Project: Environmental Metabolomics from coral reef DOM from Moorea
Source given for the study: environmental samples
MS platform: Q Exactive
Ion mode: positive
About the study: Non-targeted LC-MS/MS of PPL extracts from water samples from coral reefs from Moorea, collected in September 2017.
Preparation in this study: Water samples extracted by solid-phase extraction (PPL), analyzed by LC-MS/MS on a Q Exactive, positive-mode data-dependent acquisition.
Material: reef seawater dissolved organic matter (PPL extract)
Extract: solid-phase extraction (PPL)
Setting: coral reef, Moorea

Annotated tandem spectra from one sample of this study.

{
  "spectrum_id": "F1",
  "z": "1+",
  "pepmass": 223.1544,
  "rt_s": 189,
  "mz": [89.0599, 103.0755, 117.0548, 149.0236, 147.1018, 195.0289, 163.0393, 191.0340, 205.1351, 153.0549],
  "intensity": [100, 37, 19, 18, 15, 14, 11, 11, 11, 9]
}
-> Ion C10H23O5+, likely [M+H]+ of C10H22O5; structure open.
Peak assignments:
- 89.0599 C4H9O2+ (C6H14O3 lost)
- 103.0755 C5H11O2+ (C5H12O3 lost)
- 117.0548 C5H9O3+ (C5H14O2 lost)
- 147.1018 C7H15O3+ (C3H8O2 lost)
Possible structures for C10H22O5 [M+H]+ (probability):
- CC(O)COC(C)COCCOCCO (in silico): 0.16
- 2-[2-[2-(2-hydroxyethoxy)ethoxy]propoxy]propan-1-ol, CC(CO)OCC(C)OCCOCCO: 0.08
- CC(CO)OC(C)COCCOCCO (in silico): 0.03
- something else: 0.73

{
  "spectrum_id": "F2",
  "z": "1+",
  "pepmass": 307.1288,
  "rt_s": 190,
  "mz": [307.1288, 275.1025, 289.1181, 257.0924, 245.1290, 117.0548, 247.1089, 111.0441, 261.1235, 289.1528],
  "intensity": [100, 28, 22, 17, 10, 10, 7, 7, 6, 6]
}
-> Best ion formula, uncertain: C15H19N2O5+.
Peak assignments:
- 111.0441 C6H7O2+ (C9H12N2O3 lost)
- 117.0548 C5H9O3+ (C10H10N2O2 lost)
- 245.1290 C14H17N2O2+ (CH2O3 lost)
- 247.1089 C13H15N2O3+ (C2H4O2 lost)
- 257.0924 C14H13N2O3+ (CH6O2 lost)
- 261.1235 C14H17N2O3+ (CH2O2 lost)
- 275.1025 C14H15N2O4+ (CH4O lost)
- 289.1181 C15H17N2O4+ (H2O lost)
- 307.1288 precursor

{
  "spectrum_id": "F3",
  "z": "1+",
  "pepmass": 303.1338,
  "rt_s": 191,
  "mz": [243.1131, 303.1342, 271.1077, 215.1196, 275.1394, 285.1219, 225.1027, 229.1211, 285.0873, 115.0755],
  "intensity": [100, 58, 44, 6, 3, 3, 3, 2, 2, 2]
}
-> The ion is C16H19N2O4+.
Peak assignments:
- 243.1131 C14H15N2O2+ (C2H4O2 lost)
- 271.1077 C15H15N2O3+ (CH4O lost)
- 303.1342 precursor

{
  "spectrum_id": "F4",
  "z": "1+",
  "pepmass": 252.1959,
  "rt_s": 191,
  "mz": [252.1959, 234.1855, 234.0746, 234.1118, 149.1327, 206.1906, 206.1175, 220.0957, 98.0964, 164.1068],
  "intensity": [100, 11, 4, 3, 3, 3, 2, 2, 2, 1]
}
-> The ion is C15H26NO2+.
Peak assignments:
- 98.0964 C6H12N+ (C9H14O2 lost)
- 149.1327 C11H17+ (C4H9NO2 lost)
- 164.1068 C10H14NO+ (C5H12O lost)
- 206.1906 C14H24N+ (CH2O2 lost)
- 234.1855 C15H24NO+ (H2O lost)
- 252.1959 precursor

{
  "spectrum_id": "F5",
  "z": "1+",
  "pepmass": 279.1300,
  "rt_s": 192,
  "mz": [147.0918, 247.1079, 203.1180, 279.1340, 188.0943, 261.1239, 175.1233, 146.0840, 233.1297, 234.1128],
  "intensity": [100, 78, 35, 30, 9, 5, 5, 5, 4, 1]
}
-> Unassigned.

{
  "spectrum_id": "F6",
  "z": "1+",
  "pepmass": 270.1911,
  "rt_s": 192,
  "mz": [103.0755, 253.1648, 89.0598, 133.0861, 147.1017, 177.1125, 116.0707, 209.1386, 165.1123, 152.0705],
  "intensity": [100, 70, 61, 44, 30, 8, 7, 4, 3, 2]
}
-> [M+NH4]+ of C11H24O6: 2,5,8,11,14-Pentaoxahexadecan-16-ol, COCCOCCOCCOCCOCCO. Likely class: Organooxygen compounds.
Peak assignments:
- 89.0598 C4H9O2+ (C7H19NO4 lost)
- 103.0755 C5H11O2+ (piece *CCOCCOC)
- 133.0861 C6H13O3+ (C5H15NO3 lost)
- 147.1017 C7H15O3+ (piece *CCOCCOCCOC)
- 177.1125 C8H17O4+ (C3H11NO2 lost)
- 253.1648 C11H25O6+ (NH3 lost)
Possible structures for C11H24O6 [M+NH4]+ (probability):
- 2,5,8,11,14-Pentaoxahexadecan-16-ol, COCCOCCOCCOCCOCCO: 0.95
- something else: 0.05

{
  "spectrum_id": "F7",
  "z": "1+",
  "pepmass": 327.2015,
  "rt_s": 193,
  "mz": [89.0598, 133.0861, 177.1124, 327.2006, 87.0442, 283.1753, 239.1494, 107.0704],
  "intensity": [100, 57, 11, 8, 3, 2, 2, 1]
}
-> The ion is C14H31O8+.
Peak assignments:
- 89.0598 C4H9O2+
- 133.0861 C6H13O3+ (C8H18O5 lost)
- 177.1124 C8H17O4+ (C6H14O4 lost)
- 327.2006 precursor

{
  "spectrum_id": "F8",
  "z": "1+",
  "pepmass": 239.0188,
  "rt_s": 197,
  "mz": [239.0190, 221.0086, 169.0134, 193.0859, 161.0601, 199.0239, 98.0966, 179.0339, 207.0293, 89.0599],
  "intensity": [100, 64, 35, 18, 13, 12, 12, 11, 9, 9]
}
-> The ion is C10H7O7+.
Peak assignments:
- 169.0134 C7H5O5+ (C3H2O2 lost)
- 239.0190 precursor

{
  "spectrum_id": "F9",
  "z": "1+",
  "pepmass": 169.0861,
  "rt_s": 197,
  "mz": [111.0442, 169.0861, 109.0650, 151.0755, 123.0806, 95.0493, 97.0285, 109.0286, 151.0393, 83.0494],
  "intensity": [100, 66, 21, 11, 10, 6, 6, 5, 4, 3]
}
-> Ion C9H13O3+, likely [M+H]+ of C9H12O3; structure open.
Peak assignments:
- 95.0493 C6H7O+ (C3H6O2 lost)
- 97.0285 C5H5O2+ (C4H8O lost)
- 109.0286 C6H5O2+ (C3H8O lost)
- 109.0650 C7H9O+ (C2H4O2 lost)
- 111.0442 C6H7O2+ (C3H6O lost)
- 123.0806 C8H11O+ (CH2O2 lost)
- 151.0755 C9H11O2+ (H2O lost)
- 169.0861 precursor

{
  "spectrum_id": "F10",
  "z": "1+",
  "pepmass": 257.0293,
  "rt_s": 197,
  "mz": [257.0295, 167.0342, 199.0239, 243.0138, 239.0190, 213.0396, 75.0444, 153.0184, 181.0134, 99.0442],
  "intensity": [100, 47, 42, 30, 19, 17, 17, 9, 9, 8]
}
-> The ion is C10H9O8+.
Peak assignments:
- 153.0184 C7H5O4+ (C3H4O4 lost)
- 167.0342 C8H7O4+ (C2H2O4 lost)
- 181.0134 C8H5O5+ (C2H4O3 lost)
- 199.0239 C8H7O6+ (C2H2O2 lost)
- 213.0396 C9H9O6+ (CO2 lost)
- 239.0190 C10H7O7+ (H2O lost)
- 243.0138 C9H7O8+ (CH2 lost)
- 257.0295 precursor

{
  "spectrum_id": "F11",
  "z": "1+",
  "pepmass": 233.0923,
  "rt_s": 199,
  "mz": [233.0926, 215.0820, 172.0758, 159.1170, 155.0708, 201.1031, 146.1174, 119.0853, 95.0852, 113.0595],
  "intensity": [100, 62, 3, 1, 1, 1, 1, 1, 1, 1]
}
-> Ion C12H13N2O3+, likely [M+H]+ of C12H12N2O3; structure open.
Peak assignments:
- 172.0758 C11H10NO+ (CH3NO2 lost)
- 215.0820 C12H11N2O2+ (H2O lost)
- 233.0926 precursor
Possible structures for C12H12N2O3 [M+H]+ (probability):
- nalidixic acid, CCn1cc(C(=O)O)c(=O)c2ccc(C)nc21: 0.25
- COc1ccc2nc3n(c(=O)c2c1)CCC3O: 0.07
- something else: 0.68

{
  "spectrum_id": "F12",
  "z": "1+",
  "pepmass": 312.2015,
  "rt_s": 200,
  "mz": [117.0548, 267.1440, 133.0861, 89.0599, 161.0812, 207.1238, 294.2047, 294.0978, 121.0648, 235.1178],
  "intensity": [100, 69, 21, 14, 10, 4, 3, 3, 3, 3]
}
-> Ion C13H30NO7+, likely [M+NH4]+ of C13H26O7; structure open.
Peak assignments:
- 89.0599 C4H9O2+
- 117.0548 C5H9O3+ (C8H21NO4 lost)
- 133.0861 C6H13O3+ (C7H17NO4 lost)
- 161.0812 C7H13O4+ (C6H17NO3 lost)
- 207.1238 C9H19O5+ (C4H11NO2 lost)
- 267.1440 C11H23O7+ (C2H7N lost)
Possible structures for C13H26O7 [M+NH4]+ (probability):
- CCOCCOCCOCCOCCOCC(=O)OC: 0.08
- CCOC(=O)CCOCCOCCOCCOCCO: 0.07
- something else: 0.85

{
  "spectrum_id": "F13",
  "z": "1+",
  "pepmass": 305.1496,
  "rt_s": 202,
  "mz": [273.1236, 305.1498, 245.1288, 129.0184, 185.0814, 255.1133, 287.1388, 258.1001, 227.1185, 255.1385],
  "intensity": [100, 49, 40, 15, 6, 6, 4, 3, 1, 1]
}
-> Ion C16H21N2O4+, likely [M+H]+ of C16H20N2O4; structure open.
Peak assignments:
- 129.0184 C5H5O4+ (C11H16N2 lost)
- 185.0814 C9H13O4+ (C7H8N2 lost)
- 245.1288 C14H17N2O2+ (C2H4O2 lost)
- 255.1133 C15H15N2O2+ (CH6O2 lost)
- 273.1236 C15H17N2O3+ (CH4O lost)
- 287.1388 C16H19N2O3+ (H2O lost)
- 305.1498 precursor
Possible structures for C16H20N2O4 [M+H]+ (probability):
- Tomaymycin, CC=C1CC2C(OC)Nc3cc(O)c(OC)cc3C(=O)N2C1: 0.39
- something else: 0.61

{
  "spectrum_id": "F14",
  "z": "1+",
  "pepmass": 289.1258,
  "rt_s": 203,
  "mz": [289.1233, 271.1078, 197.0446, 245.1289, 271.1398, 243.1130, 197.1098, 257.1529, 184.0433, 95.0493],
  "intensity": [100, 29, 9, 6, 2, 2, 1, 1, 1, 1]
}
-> No confident match or formula.

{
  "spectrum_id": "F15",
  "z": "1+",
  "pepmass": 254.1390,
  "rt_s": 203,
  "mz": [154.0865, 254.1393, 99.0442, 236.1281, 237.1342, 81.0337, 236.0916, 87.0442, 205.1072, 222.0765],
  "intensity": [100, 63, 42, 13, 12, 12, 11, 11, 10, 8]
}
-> The ion is C13H20NO4+.
Peak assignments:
- 81.0337 C5H5O+ (C8H15NO3 lost)
- 87.0442 C4H7O2+ (C9H13NO2 lost)
- 99.0442 C5H7O2+ (C8H13NO2 lost)
- 154.0865 C8H12NO2+ (C5H8O2 lost)
- 236.1281 C13H18NO3+ (H2O lost)
- 254.1393 precursor

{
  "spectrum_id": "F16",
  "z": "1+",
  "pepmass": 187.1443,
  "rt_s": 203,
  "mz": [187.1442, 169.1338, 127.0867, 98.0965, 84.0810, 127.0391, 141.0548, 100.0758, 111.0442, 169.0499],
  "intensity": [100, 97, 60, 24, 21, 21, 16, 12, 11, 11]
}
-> The ion is C9H19N2O2+.
Peak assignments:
- 84.0810 C5H10N+ (C4H9NO2 lost)
- 98.0965 C6H12N+ (C3H7NO2 lost)
- 100.0758 C5H10NO+ (C4H9NO lost)
- 127.0867 C6H11N2O+ (C3H8O lost)
- 169.1338 C9H17N2O+ (H2O lost)
- 187.1442 precursor

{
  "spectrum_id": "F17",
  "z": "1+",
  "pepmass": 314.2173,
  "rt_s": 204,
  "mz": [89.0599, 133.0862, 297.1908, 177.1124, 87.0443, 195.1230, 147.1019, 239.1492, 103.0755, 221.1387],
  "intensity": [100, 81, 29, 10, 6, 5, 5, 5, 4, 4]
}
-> Ion C13H32NO7+, likely [M+NH4]+ of C13H28O7; structure open.
Peak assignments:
- 87.0443 C4H7O2+
- 89.0599 C4H9O2+
- 103.0755 C5H11O2+
- 133.0862 C6H13O3+ (C7H19NO4 lost)
- 147.1019 C7H15O3+ (C6H17NO4 lost)
- 195.1230 C8H19O5+ (C5H13NO2 lost)
- 239.1492 C10H23O6+ (C3H9NO lost)
- 297.1908 C13H29O7+ (NH3 lost)

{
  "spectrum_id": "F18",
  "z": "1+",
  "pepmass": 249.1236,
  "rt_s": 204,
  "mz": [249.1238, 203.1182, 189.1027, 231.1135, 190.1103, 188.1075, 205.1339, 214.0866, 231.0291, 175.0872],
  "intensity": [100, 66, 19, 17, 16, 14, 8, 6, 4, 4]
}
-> The ion is C13H17N2O3+.
Peak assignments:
- 175.0872 C10H11N2O+ (C3H6O2 lost)
- 188.1075 C12H14NO+ (CH3NO2 lost)
- 189.1027 C11H13N2O+ (C2H4O2 lost)
- 190.1103 C11H14N2O+•
- 203.1182 C12H15N2O+ (CH2O2 lost)
- 205.1339 C12H17N2O+ (CO2 lost)
- 214.0866 C13H12NO2+ (H2O + NH3 lost)
- 231.1135 C13H15N2O2+ (H2O lost)
- 249.1238 precursor

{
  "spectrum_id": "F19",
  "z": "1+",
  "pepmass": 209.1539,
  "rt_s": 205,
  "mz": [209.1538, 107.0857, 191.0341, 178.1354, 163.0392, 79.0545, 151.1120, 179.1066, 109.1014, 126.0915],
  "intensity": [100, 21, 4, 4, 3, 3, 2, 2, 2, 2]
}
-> The ion is C13H21O2+.
Peak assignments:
- 79.0545 C6H7+ (C7H14O2 lost)
- 107.0857 C8H11+ (C5H10O2 lost)
- 109.1014 C8H13+ (C5H8O2 lost)
- 151.1120 C10H15O+ (C3H6O lost)
- 178.1354 C12H18O+•
- 179.1066 C11H15O2+ (C2H6 lost)
- 209.1538 precursor

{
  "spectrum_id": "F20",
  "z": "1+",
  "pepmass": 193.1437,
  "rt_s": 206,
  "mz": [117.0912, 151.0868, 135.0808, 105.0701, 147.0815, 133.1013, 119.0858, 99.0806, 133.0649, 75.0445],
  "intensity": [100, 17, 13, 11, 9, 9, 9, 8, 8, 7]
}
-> Ion C9H21O4+, likely [M+H]+ of C9H20O4; structure open.
Peak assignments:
- 75.0445 C3H7O2+ (C6H14O2 lost)
- 99.0806 C6H11O+ (C3H10O3 lost)
- 105.0701 C8H9+ (CH12O4 lost)
- 117.0912 C6H13O2+ (C3H8O2 lost)

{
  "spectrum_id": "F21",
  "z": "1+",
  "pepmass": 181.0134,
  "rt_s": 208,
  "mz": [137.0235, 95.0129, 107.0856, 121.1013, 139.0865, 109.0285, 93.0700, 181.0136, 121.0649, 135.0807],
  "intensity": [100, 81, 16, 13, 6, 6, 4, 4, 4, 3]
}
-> The ion is C8H5O5+. This ion alone may not settle the call.
Peak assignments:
- 95.0129 C5H3O2+ (C3H2O3 lost)
- 109.0285 C6H5O2+ (C2O3 lost)
- 137.0235 C7H5O3+ (CO2 lost)
- 181.0136 precursor

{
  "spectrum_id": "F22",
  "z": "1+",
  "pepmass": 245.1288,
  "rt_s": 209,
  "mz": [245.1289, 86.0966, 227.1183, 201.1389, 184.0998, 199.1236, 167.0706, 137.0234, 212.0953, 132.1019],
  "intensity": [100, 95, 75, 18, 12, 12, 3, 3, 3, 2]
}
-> The ion is C14H17N2O2+.
Peak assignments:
- 86.0966 C5H12N+ (C9H5NO2 lost)
- 184.0998 C12H12N2+•
- 199.1236 C13H15N2+ (CH2O2 lost)
- 201.1389 C13H17N2+ (CO2 lost)
- 227.1183 C14H15N2O+ (H2O lost)
- 245.1289 precursor

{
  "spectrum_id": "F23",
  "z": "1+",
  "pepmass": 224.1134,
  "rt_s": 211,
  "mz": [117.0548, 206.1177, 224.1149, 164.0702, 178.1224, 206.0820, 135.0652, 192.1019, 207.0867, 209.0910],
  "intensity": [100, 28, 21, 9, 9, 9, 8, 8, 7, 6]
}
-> Ion C8H18NO6+, likely [M+NH4]+ of C8H14O6; structure open.
Peak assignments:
- 117.0548 C5H9O3+ (C3H9NO3 lost)
- 135.0652 C5H11O4+ (C3H7NO2 lost)
- 207.0867 C8H15O6+ (NH3 lost)
- 224.1149 precursor
Possible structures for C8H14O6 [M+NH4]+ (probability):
- 2-(2-hydroxypropanoyloxy)ethyl 2-hydroxypropanoate, CC(O)C(=O)OCCOC(=O)C(C)O: 0.18
- something else: 0.82

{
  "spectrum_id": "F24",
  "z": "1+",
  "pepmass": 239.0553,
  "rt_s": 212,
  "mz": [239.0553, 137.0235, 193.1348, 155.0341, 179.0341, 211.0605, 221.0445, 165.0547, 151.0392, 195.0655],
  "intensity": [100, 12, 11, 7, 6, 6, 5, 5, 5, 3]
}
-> The ion is C11H11O6+.
Peak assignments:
- 137.0235 C7H5O3+ (C4H6O3 lost)
- 151.0392 C8H7O3+ (C3H4O3 lost)
- 155.0341 C7H7O4+ (C4H4O2 lost)
- 165.0547 C9H9O3+ (C2H2O3 lost)
- 179.0341 C9H7O4+ (C2H4O2 lost)
- 195.0655 C10H11O4+ (CO2 lost)
- 211.0605 C10H11O5+ (CO lost)
- 221.0445 C11H9O5+ (H2O lost)
- 239.0553 precursor

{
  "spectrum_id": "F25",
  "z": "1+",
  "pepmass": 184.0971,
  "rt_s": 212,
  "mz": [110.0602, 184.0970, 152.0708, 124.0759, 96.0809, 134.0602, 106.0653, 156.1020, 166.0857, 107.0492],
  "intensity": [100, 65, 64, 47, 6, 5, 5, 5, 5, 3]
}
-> Ion C9H14NO3+, likely [M+H]+ of C9H13NO3; structure open.
Peak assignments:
- 96.0809 C6H10N+ (C3H4O3 lost)
- 106.0653 C7H8N+ (C2H6O3 lost)
- 110.0602 C6H8NO+ (C3H6O2 lost)
- 124.0759 C7H10NO+ (C2H4O2 lost)
- 134.0602 C8H8NO+ (CH6O2 lost)
- 152.0708 C8H10NO2+ (CH4O lost)
- 156.1020 C8H14NO2+ (CO lost)
- 166.0857 C9H12NO2+ (H2O lost)
- 184.0970 precursor

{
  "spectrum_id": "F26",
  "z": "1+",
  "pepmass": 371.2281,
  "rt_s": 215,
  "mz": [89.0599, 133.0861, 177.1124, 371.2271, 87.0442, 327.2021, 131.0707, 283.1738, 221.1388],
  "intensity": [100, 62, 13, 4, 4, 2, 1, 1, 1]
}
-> The ion is C16H35O9+.
Peak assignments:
- 89.0599 C4H9O2+
- 133.0861 C6H13O3+
- 177.1124 C8H17O4+ (C8H18O5 lost)
- 371.2271 precursor

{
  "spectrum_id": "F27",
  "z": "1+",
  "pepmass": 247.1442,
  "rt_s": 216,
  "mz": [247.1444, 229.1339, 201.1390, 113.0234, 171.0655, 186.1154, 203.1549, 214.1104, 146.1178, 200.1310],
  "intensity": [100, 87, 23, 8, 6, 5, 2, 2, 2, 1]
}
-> The ion is C14H19N2O2+.
Peak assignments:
- 201.1390 C13H17N2+ (CH2O2 lost)
- 229.1339 C14H17N2O+ (H2O lost)
- 247.1444 precursor

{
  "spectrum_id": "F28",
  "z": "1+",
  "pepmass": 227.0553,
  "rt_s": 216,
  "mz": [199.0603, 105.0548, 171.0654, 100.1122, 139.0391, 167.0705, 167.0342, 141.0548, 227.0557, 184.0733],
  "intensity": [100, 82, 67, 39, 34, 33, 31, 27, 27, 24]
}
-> The ion is C10H11O6+.
Peak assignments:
- 139.0391 C7H7O3+ (C3H4O3 lost)
- 141.0548 C7H9O3+ (C3H2O3 lost)
- 167.0342 C8H7O4+ (C2H4O2 lost)
- 171.0654 C8H11O4+ (C2O2 lost)
- 199.0603 C9H11O5+ (CO lost)
- 227.0557 precursor

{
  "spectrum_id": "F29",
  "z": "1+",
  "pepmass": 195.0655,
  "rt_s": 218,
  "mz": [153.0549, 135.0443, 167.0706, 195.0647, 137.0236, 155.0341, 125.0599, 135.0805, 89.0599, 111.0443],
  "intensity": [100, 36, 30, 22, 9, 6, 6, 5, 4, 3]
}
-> The ion is C10H11O4+.
Peak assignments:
- 125.0599 C7H9O2+ (C3H2O2 lost)
- 135.0443 C8H7O2+ (C2H4O2 lost)
- 137.0236 C7H5O3+ (C3H6O lost)
- 153.0549 C8H9O3+ (C2H2O lost)
- 155.0341 C7H7O4+ (C3H4 lost)
- 167.0706 C9H11O3+ (CO lost)
- 195.0647 precursor

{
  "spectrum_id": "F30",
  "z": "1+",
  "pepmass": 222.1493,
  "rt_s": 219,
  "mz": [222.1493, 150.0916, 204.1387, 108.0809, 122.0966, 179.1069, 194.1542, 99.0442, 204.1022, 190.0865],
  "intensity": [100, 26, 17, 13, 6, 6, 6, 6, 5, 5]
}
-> The ion is C13H20NO2+.
Peak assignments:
- 99.0442 C5H7O2+ (C8H13N lost)
- 108.0809 C7H10N+ (C6H10O2 lost)
- 122.0966 C8H12N+ (C5H8O2 lost)
- 150.0916 C9H12NO+ (C4H8O lost)
- 179.1069 C11H15O2+ (C2H5N lost)
- 194.1542 C12H20NO+ (CO lost)
- 204.1387 C13H18NO+ (H2O lost)
- 222.1493 precursor

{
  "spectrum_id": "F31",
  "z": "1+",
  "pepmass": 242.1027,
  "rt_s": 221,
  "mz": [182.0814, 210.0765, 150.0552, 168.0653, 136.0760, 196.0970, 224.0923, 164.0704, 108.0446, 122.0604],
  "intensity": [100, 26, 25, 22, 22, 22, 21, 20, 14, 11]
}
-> Ion C11H16NO5+, likely [M+H]+ of C11H15NO5; structure open.
Peak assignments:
- 108.0446 C6H6NO+ (C5H10O4 lost)
- 122.0604 C7H8NO+ (C4H8O4 lost)
- 136.0760 C8H10NO+ (C3H6O4 lost)
- 150.0552 C8H8NO2+ (C3H8O3 lost)
- 164.0704 C9H10NO2+ (C2H6O3 lost)
- 168.0653 C8H10NO3+ (C3H6O2 lost)
- 182.0814 C9H12NO3+ (C2H4O2 lost)
- 196.0970 C10H14NO3+ (CH2O2 lost)
- 210.0765 C10H12NO4+ (CH4O lost)
- 224.0923 C11H14NO4+ (H2O lost)

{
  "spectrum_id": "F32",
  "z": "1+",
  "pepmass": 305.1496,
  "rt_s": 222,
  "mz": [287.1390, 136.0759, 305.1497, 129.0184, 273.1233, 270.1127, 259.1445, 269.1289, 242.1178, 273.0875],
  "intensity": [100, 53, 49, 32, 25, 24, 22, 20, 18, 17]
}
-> Ion C16H21N2O4+, likely [M+H]+ of C16H20N2O4; structure open.
Peak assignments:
- 129.0184 C5H5O4+ (C11H16N2 lost)
- 136.0759 C8H10NO+ (C8H11NO3 lost)
- 242.1178 C15H16NO2+ (CH5NO2 lost)
- 259.1445 C15H19N2O2+ (CH2O2 lost)
- 269.1289 C16H17N2O2+ (2 H2O lost)
- 270.1127 C16H16NO3+ (H2O + NH3 lost)
- 273.1233 C15H17N2O3+ (CH4O lost)
- 287.1390 C16H19N2O3+ (H2O lost)
- 305.1497 precursor

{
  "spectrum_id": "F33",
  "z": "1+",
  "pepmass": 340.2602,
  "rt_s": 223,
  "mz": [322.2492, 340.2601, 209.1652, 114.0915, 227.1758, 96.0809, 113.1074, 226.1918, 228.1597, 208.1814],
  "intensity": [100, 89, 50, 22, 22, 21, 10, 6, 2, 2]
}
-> The ion is C18H34N3O3+.
Peak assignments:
- 96.0809 C6H10N+
- 113.1074 C6H13N2+
- 114.0915 C6H12NO+
- 209.1652 C12H21N2O+ (C6H13NO2 lost)
- 226.1918 C12H24N3O+ (C6H10O2 lost)
- 227.1758 C12H23N2O2+ (C6H11NO lost)
- 322.2492 C18H32N3O2+ (H2O lost)
- 340.2601 precursor

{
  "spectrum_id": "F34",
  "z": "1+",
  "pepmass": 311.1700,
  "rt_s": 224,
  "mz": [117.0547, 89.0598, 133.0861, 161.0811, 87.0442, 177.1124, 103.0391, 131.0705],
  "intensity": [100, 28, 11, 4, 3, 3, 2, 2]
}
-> The ion is C13H27O8+.
Peak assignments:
- 89.0598 C4H9O2+
- 117.0547 C5H9O3+ (C8H18O5 lost)
- 133.0861 C6H13O3+ (C7H14O5 lost)
- 161.0811 C7H13O4+ (C6H14O4 lost)

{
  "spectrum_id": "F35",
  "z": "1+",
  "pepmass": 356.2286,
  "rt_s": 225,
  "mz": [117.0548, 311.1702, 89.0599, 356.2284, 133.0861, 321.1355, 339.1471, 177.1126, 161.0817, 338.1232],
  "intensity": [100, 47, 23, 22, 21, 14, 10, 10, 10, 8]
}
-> Ion C15H34NO8+, likely [M+NH4]+ of C15H30O8; structure open.
Peak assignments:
- 89.0599 C4H9O2+
- 117.0548 C5H9O3+
- 133.0861 C6H13O3+
- 161.0817 C7H13O4+ (C8H21NO4 lost)
- 177.1126 C8H17O4+ (C7H17NO4 lost)
- 311.1702 C13H27O8+ (C2H7N lost)
- 356.2284 precursor

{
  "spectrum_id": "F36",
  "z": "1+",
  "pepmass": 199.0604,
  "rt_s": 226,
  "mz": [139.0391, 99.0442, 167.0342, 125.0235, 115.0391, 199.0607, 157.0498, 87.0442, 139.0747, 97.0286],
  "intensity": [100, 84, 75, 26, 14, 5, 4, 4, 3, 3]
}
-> The ion is C9H11O5+.
Peak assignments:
- 87.0442 C4H7O2+ (C5H4O3 lost)
- 99.0442 C5H7O2+ (C4H4O3 lost)
- 115.0391 C5H7O3+ (C4H4O2 lost)
- 125.0235 C6H5O3+ (C3H6O2 lost)
- 139.0391 C7H7O3+ (C2H4O2 lost)
- 157.0498 C7H9O4+ (C2H2O lost)
- 167.0342 C8H7O4+ (CH4O lost)
- 199.0607 precursor

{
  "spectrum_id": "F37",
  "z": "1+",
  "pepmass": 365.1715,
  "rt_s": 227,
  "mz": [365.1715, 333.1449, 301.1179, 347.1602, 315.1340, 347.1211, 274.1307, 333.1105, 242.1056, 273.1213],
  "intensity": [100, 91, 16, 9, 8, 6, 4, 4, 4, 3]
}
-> The ion is C18H25N2O6+.
Peak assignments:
- 301.1179 C16H17N2O4+ (C2H8O2 lost)
- 315.1340 C17H19N2O4+ (CH6O2 lost)
- 333.1449 C17H21N2O5+ (CH4O lost)
- 347.1602 C18H23N2O5+ (H2O lost)
- 365.1715 precursor

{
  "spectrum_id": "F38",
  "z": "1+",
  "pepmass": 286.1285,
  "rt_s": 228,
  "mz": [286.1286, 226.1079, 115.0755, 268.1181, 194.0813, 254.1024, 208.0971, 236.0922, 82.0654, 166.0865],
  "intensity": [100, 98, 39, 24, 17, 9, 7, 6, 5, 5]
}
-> The ion is C13H20NO6+.
Peak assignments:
- 82.0654 C5H8N+
- 115.0755 C6H11O2+ (C7H9NO4 lost)
- 166.0865 C9H12NO2+ (C4H8O4 lost)
- 194.0813 C10H12NO3+ (C3H8O3 lost)
- 208.0971 C11H14NO3+ (C2H6O3 lost)
- 226.1079 C11H16NO4+ (C2H4O2 lost)
- 236.0922 C12H14NO4+ (CH6O2 lost)
- 254.1024 C12H16NO5+ (CH4O lost)
- 268.1181 C13H18NO5+ (H2O lost)
- 286.1286 precursor
